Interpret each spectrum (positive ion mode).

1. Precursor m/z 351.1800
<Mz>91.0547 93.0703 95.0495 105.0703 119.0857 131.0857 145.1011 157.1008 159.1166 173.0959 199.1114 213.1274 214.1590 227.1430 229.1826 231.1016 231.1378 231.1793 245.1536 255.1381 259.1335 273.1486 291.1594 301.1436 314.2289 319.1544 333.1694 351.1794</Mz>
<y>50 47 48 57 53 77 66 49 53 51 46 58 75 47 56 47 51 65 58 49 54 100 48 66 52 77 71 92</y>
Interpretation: Composition C19H27O6+; not identified further. Estimated probability 0.96. RT 8.2 min.
Peaks:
91.0547: C7H7+
93.0703: C7H9+
95.0495: C6H7O+
105.0703: C8H9+
119.0857: C9H11+
131.0857: C10H11+
145.1011: C11H13+
157.1008: C12H13+
159.1166: C12H15+
173.0959: C12H13O+
199.1114: C14H15O+
213.1274: C15H17O+
227.1430: C16H19O+
231.1016: C14H15O3+
231.1378: C15H19O2+
245.1536: C16H21O2+
255.1381: C17H19O2+ loss of C2H8O4
259.1335: C16H19O3+ loss of C3H8O3
273.1486: C17H21O3+ loss of C2H6O3
291.1594: C17H23O4+ loss of C2H4O2
301.1436: C18H21O4+ loss of CH6O2
319.1544: C18H23O5+ loss of CH4O
333.1694: C19H25O5+ loss of H2O
351.1794: C19H27O6+ (precursor)

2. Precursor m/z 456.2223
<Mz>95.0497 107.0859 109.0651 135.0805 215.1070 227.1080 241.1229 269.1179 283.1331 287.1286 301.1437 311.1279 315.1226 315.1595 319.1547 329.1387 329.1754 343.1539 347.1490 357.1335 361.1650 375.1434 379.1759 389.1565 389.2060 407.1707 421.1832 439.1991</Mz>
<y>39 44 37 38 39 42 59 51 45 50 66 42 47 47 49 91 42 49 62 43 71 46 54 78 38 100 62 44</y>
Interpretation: Composition C22H34NO9+; not identified further. Estimated probability 1.00. RT 8.2 min.
Peaks:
95.0497: C6H7O+
107.0859: C8H11+
109.0651: C7H9O+
135.0805: C9H11O+
215.1070: C14H15O2+
227.1080: C15H15O2+
241.1229: C16H17O2+
311.1279: C19H19O4+
315.1595: C19H23O4+
319.1547: C18H23O5+
329.1387: C19H21O5+
329.1754: C20H25O4+
343.1539: C20H23O5+
347.1490: C19H23O6+
357.1335: C20H21O6+ loss of C2H13NO3
361.1650: C20H25O6+ loss of C2H9NO3
375.1434: C20H23O7+ loss of C2H11NO2
379.1759: C20H27O7+ loss of C2H7NO2
389.2060: C18H31NO8+•
407.1707: C21H27O8+ loss of CH7NO

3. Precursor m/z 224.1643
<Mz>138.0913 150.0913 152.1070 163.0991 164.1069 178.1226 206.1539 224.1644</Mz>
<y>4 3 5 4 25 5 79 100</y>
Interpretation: C13H22NO2+; most likely C13H21NO2 as [M+H]+. No structure assigned. Estimated probability 0.85. RT 8.2 min.
Peaks:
138.0913: C8H12NO+ loss of C5H10O
150.0913: C9H12NO+ loss of C4H10O
152.1070: C9H14NO+ loss of C4H8O
164.1069: C10H14NO+ loss of C3H8O
178.1226: C11H16NO+ loss of C2H6O
206.1539: C13H20NO+ loss of H2O
224.1644: C13H22NO2+ (precursor)

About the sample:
Source given for the study: environmental samples
Instrument: Q Exactive
Study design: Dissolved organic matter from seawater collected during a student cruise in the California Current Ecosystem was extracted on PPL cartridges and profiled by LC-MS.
Material: seawater dissolved organic matter
Extract: solid-phase extraction, PPL cartridge
Setting: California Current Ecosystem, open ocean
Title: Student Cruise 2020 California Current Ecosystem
Tags: DOM, Ocean, CCE
